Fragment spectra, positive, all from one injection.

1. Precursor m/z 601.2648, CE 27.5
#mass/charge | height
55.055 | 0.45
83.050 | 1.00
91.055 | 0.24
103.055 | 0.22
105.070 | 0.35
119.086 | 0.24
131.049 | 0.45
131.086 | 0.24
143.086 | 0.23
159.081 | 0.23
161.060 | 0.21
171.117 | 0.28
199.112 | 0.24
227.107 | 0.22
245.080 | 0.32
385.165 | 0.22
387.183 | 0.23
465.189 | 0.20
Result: Ion formula C32H41O11+; adduct and structure open.

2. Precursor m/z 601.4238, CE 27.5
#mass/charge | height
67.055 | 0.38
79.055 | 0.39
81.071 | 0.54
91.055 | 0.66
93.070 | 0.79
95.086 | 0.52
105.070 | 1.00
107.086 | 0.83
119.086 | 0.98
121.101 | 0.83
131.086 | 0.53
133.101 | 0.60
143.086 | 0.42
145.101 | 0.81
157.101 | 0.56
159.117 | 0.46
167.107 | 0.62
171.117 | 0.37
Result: Ion formula C40H57O4+; adduct and structure open. Likely class: Prenol lipids.

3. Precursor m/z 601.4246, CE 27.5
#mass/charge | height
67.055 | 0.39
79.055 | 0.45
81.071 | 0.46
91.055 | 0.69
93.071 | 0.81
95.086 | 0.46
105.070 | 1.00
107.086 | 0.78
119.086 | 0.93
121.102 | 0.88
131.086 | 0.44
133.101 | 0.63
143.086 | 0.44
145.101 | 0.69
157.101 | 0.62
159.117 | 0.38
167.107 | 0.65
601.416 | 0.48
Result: Ion formula C40H57O4+; adduct and structure open. Likely class: Prenol lipids.

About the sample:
Species named by the depositors: Melia azedarach
Instrument: Q Exactive
Data set: Reference metabolome of Melia azedarach, several tissues, redundant spectra removed
